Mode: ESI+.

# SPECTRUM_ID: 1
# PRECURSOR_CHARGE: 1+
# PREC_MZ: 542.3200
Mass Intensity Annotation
483.2474 1.000 C23H41NaO7P+
146.9816 0.531 C2H5NaO4P+
542.3212 0.373 precursor
337.2735 0.231 C21H37O3+
359.2554 0.075 C21H36NaO3+
ID: Ion C26H50NNaO7P+, likely [M+Na]+ of C26H50NO7P; structure open. Likely class: Glycerophospholipids. RT 6.6 min.

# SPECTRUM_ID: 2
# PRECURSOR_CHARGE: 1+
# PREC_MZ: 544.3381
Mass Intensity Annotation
184.0729 1.000 C5H15NO4P+
104.1066 0.465 C5H14NO+
544.3394 0.187 precursor
526.3288 0.106 C28H49NO6P+
258.1099 0.029
ID: [M+H]+ of LPC 20:4, C28H50NO7P (rule-based lipid annotation). The chain is known only by its carbons and double bonds. RT 6.7 min.

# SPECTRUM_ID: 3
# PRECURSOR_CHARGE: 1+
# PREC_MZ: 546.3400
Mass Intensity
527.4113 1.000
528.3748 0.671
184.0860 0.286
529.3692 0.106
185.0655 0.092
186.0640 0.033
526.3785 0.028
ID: Not annotated. RT 6.7 min.

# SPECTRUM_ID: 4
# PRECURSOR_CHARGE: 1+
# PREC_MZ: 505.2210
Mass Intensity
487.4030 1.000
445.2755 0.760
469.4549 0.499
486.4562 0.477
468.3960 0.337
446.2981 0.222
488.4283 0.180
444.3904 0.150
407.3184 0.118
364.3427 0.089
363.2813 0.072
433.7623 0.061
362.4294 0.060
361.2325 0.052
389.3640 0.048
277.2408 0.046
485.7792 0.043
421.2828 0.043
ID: No confident match or formula. RT 6.7 min.

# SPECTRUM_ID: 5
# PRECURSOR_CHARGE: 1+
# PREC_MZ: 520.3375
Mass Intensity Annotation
184.0729 1.000 C5H15NO4P+
104.1066 0.466 C5H14NO+
520.3392 0.238 precursor
502.3290 0.116 C26H49NO6P+
337.2734 0.030
258.1098 0.030
ID: [M+H]+ of LPC 18:2, C26H50NO7P (rule-based lipid annotation). Double-bond position and branching are not determined. RT 6.8 min.

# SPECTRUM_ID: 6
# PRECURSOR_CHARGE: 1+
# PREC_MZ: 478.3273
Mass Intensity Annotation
478.3290 1.000 precursor
419.2557 0.166 C21H40O6P+
163.0154 0.043 C5H8O4P+
420.2593 0.034
124.9997 0.023 C2H6O4P+
181.0260 0.018 C5H10O5P+
184.0733 0.008 C5H15NO4P+
166.0626 0.007 C5H13NO3P+
283.2630 0.007
239.2366 0.006
ID: Ion formula C24H49NO6P+; adduct and structure open. Likely class: Glycerophospholipids. RT 7.5 min.

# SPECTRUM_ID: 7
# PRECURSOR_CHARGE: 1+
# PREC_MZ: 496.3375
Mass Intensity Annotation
184.0729 1.000 C5H15NO4P+
104.1066 0.486 C5H14NO+
496.3394 0.279 precursor
478.3288 0.120 C24H49NO6P+
313.2731 0.039
258.1098 0.030
ID: LPC 16:0, C24H50NO7P, [M+H]+; lysophosphatidylcholine by its class-specific fragments. Branching and the place of the chain on the backbone are not determined. RT 7.5 min.

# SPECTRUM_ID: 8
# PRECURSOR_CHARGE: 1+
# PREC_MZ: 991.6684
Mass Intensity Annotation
496.3392 1.000
184.0730 0.716 C5H15NO4P+
104.1066 0.464 C5H14NO+
478.3288 0.162
258.1096 0.021
ID: Ion formula C48H101N2O14P2+; adduct and structure open. RT 7.6 min.

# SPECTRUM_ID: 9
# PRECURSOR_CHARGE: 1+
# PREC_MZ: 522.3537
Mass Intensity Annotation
184.0730 1.000 C5H15NO4P+
104.1066 0.487 C5H14NO+
522.3550 0.249 precursor
504.3445 0.115 C26H51NO6P+
339.2888 0.035
258.1098 0.029
ID: [M+H]+ of LPC 18:1, C26H52NO7P (rule-based lipid annotation). RT 8.0 min.

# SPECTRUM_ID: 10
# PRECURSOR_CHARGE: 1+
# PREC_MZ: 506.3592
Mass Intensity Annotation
506.3601 1.000 precursor
447.2872 0.169 C23H44O6P+
163.0156 0.048 C5H8O4P+
448.2908 0.039
124.9998 0.026 C2H6O4P+
181.0262 0.022 C5H10O5P+
184.0735 0.009 C5H15NO4P+
166.0629 0.008
311.2950 0.006
ID: Lipid LPC O-18:2 (C26H52NO6P, [M+H]+), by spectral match. Double-bond position and branching are not determined. Compound class: ether lysophosphatidylcholine. RT 9.0 min.

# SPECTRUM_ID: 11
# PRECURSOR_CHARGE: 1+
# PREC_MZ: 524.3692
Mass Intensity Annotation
184.0729 1.000 C5H15NO4P+
104.1066 0.472 C5H14NO+
524.3702 0.278 precursor
506.3595 0.126 C26H53NO6P+
341.3044 0.034
258.1096 0.032
ID: Level 3: LPC 18:0 | C26H54NO7P | [M+H]+. RT 9.1 min.

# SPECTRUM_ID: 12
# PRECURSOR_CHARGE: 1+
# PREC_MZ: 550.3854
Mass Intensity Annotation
184.0729 1.000 C5H15NO4P+
104.1066 0.463 C5H14NO+
550.3858 0.241 precursor
532.3752 0.122 C28H55NO6P+
367.3197 0.031
258.1098 0.029
ID: [M+H]+ of LPC 20:1, C28H56NO7P (rule-based lipid annotation). Double-bond position and branching are not determined. RT 9.3 min.

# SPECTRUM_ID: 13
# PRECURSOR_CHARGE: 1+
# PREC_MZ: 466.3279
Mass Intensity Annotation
294.3150 1.000 C20H40N+
312.3256 0.417 C20H42NO+
466.3284 0.233 precursor
448.3177 0.214 C23H47NO5P+
392.2917 0.132 C20H43NO4P+
155.0103 0.044 C3H8O5P+
ID: Ion C23H49NO6P+, likely [M+H]+ of C23H48NO6P; structure open. Likely class: Glycerophospholipids. RT 10.1 min.

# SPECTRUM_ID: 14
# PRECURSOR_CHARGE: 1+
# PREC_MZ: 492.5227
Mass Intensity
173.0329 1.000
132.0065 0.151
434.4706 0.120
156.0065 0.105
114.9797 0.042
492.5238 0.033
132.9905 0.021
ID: Not annotated. RT 10.3 min.

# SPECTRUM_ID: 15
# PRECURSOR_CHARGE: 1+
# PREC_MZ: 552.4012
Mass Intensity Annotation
184.0731 1.000 C5H15NO4P+
104.1067 0.455 C5H14NO+
552.4017 0.266 precursor
534.3912 0.125 C28H57NO6P+
369.3359 0.032
258.1097 0.029
ID: LPC 20:0, C28H58NO7P, [M+H]+; lysophosphatidylcholine by its class-specific fragments. RT 11.0 min.

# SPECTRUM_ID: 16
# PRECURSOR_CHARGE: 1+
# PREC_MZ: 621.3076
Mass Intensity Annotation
621.3089 1.000 precursor
509.1845 0.887 C25H35O7P2+
279.1138 0.412 C15H20O3P+
453.1219 0.410 C21H27O7P2+
271.2053 0.355 C19H27O+
223.0515 0.312 C11H12O3P+
433.1534 0.257 C19H31O7P2+
335.1766 0.229 C19H28O3P+
215.1427 0.206 C15H19O+
565.2471 0.099 C29H43O7P2+
213.1635 0.069 C16H21+
243.1738 0.068 C17H23O+
159.0801 0.063 C11H11O+
397.0596 0.061 C17H19O7P2+
193.0412 0.050
377.0908 0.044 C15H23O7P2+
297.1247 0.040 C15H22O4P+
241.0620 0.033
ID: Ion C33H51O7P2+, likely [M+H]+ of C33H50O7P2; structure open. Likely class: Benzene and substituted derivatives. RT 12.1 min.
Candidates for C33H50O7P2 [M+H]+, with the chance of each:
  CC(C)(C)c1ccc(OP2OCC3(CO2)COP(=O)(Oc2ccc(C(C)(C)C)cc2C(C)(C)C)OC3)c(C(C)(C)C)c1, p=30%
  CC(C)(C)c1ccc(OP2(=O)OCC3(CO2)COP(=O)(c2ccc(C(C)(C)C)cc2C(C)(C)C)OC3)c(C(C)(C)C)c1 (in silico), p=4%
  something else, p=66%

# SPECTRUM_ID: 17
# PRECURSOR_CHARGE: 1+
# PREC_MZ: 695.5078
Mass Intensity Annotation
512.4430 1.000
636.4360 0.400 C34H64NNaO6P+
146.9817 0.122 C2H5NaO4P+
695.5093 0.039 precursor
490.4621 0.030
472.4507 0.029
ID: Ion C37H73N2NaO6P+, likely [M+Na]+ of C37H73N2O6P; structure open. Likely class: Sphingolipids. RT 13.8 min.

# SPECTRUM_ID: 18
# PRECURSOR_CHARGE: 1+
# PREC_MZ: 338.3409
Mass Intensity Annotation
338.3416 1.000 precursor
321.3150 0.349 C22H41O+
303.3045 0.327 C22H39+
97.1009 0.144 C7H13+
111.1166 0.123 C8H15+
135.1168 0.112 C10H15+
149.1324 0.109 C11H17+
114.0911 0.104 C6H12NO+
128.1068 0.099 C7H14NO+
95.0852 0.097
109.1009 0.089 C8H13+
142.1225 0.080 C8H16NO+
121.1010 0.073 C9H13+
163.1480 0.071 C12H19+
123.1167 0.068 C9H15+
100.0754 0.063
139.1117 0.057 C9H15O+
156.1382 0.057 C9H18NO+
ID: [M+H]+ of FA 22:1 amide, C22H43NO; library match, given at the level the spectrum supports. Double-bond position and branching are not determined. (fatty acid amide). RT 13.9 min.

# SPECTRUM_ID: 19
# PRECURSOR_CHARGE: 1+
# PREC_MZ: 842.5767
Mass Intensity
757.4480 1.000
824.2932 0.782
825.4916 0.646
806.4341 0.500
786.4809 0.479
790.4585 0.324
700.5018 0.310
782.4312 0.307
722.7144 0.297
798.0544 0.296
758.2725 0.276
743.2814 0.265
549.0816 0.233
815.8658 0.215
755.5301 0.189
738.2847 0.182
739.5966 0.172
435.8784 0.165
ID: Unknown. RT 14.1 min.

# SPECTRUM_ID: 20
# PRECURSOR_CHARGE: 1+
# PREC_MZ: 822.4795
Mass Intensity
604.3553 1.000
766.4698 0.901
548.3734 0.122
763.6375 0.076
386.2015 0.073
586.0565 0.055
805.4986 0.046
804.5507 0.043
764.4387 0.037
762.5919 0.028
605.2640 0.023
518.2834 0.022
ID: Unknown. RT 14.1 min.

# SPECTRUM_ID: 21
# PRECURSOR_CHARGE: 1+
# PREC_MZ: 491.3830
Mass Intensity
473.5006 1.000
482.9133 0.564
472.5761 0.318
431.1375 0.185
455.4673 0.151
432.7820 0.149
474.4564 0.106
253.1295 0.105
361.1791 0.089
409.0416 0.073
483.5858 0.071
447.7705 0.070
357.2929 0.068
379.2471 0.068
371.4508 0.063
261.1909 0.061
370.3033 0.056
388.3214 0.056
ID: Not annotated. RT 14.6 min.

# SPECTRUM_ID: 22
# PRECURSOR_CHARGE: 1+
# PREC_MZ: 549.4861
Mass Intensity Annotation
549.4868 1.000 precursor
95.0851 0.292 C7H11+
109.1009 0.223 C8H13+
121.1010 0.184 C9H13+
135.1167 0.180 C10H15+
237.2212 0.166 C16H29O+
123.1166 0.152 C9H15+
97.1008 0.151 C7H13+
239.2366 0.106 C16H31O+
137.1323 0.098 C10H17+
111.1166 0.091 C8H15+
219.2106 0.081 C16H27+
149.1323 0.071 C11H17+
107.0853 0.050 C8H11+
93.0694 0.044 C7H9+
151.1479 0.034 C11H19+
163.1482 0.026 C12H19+
209.1900 0.024 C14H25O+
ID: Ion formula C35H65O4+; adduct and structure open. RT 14.9 min.

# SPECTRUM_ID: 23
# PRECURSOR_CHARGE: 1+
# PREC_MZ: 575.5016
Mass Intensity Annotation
575.5024 1.000 precursor
95.0851 0.404 C7H11+
109.1008 0.275 C8H13+
123.1165 0.203 C9H15+
263.2364 0.145 C18H31O+
239.2364 0.114 C16H31O+
137.1322 0.098 C10H17+
97.1007 0.095 C7H13+
121.1009 0.082 C9H13+
93.0694 0.069 C7H9+
133.1009 0.065 C10H13+
135.1166 0.064 C10H15+
161.1321 0.057 C12H17+
107.0851 0.056 C8H11+
147.1164 0.056 C11H15+
175.1476 0.053 C13H19+
149.1322 0.051 C11H17+
163.1478 0.047 C12H19+
ID: Ion formula C37H67O4+; adduct and structure open. Likely class: Glycerolipids. RT 15.3 min.

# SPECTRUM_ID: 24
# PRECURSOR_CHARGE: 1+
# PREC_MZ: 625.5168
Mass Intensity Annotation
339.2887 1.000 C21H39O3+
625.5171 0.543 precursor
95.0851 0.397 C7H11+
119.0853 0.271 C9H11+
121.1009 0.269 C9H13+
91.0537 0.237 C7H7+
109.1008 0.236 C8H13+
133.1010 0.235 C10H13+
135.1167 0.217 C10H15+
105.0695 0.206 C8H9+
203.1790 0.204 C15H23+
93.0694 0.202 C7H9+
107.0853 0.173 C8H11+
265.2522 0.160 C18H33O+
131.0853 0.151 C10H11+
97.1008 0.136 C7H13+
117.0696 0.127 C9H9+
123.1165 0.116 C9H15+
ID: Ion C41H69O4+, likely [M+H-H2O]+ of C41H70O5; structure open. Likely class: Glycerolipids. RT 15.4 min.

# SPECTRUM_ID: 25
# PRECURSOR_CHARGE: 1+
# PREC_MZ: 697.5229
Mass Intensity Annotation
514.4587 1.000
638.4517 0.461 C34H66NNaO6P+
146.9816 0.138 C2H5NaO4P+
697.5254 0.036 precursor
474.4669 0.029
492.4773 0.029
515.4615 0.021
ID: Lipid SM 32:1;O2 (C37H75N2O6P, [M+Na]+); chains and positions are not fixed. RT 15.8 min.

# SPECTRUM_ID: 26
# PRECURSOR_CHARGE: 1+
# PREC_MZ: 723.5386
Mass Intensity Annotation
540.4740 1.000
664.4662 0.391 C36H68NNaO6P+
146.9815 0.118 C2H5NaO4P+
723.5410 0.039 precursor
500.4818 0.027
518.4921 0.026
ID: Lipid SM 34:2;O2 (C39H77N2O6P, [M+Na]+); chains and positions are not fixed. RT 16.4 min.

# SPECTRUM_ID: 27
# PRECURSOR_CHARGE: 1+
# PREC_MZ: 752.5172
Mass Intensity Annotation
569.4534 1.000
146.9815 0.927 C2H5NaO4P+
547.4711 0.493 C35H63O4+
693.4451 0.296 C37H67NaO8P+
752.5186 0.102 precursor
465.2366 0.067 C23H39NaO6P+
184.0729 0.027
211.2054 0.021
ID: Ion C40H76NNaO8P+, likely [M+Na]+ of C40H76NO8P; structure open. RT 16.7 min.

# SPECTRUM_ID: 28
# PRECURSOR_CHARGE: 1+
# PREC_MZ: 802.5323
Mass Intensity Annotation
619.4681 1.000
146.9815 0.478 C2H5NaO4P+
597.4864 0.158
743.4609 0.126 C41H69NaO8P+
313.2730 0.084 C19H37O3+
487.2208 0.053 C25H37NaO6P+
184.0729 0.045
802.5340 0.025 precursor
441.2374 0.020
ID: Ion C44H78NNaO8P+, likely [M+Na]+ of C44H78NO8P; structure open. RT 17.3 min.

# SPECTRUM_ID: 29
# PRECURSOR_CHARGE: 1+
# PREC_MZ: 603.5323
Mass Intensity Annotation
603.5336 1.000 precursor
95.0851 0.378 C7H11+
109.1008 0.258 C8H13+
123.1166 0.185 C9H15+
263.2365 0.152 C18H31O+
97.1007 0.121 C7H13+
137.1322 0.099 C10H17+
121.1009 0.083 C9H13+
135.1166 0.071 C10H15+
267.2678 0.070 C18H35O+
93.0694 0.065 C7H9+
111.1165 0.064 C8H15+
133.1010 0.059 C10H13+
161.1321 0.056 C12H17+
107.0852 0.052 C8H11+
175.1479 0.052 C13H19+
149.1322 0.049 C11H17+
147.1165 0.048 C11H15+
ID: Ion C39H71O4+, likely [M+H-H2O]+ of C39H72O5; structure open. RT 17.3 min.

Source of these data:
Species: Homo sapiens
Instrument: LTQ Velos ETD
Clinical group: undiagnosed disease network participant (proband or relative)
Material: blood plasma
Method: LC-MS/MS lipidomics, positive mode
Data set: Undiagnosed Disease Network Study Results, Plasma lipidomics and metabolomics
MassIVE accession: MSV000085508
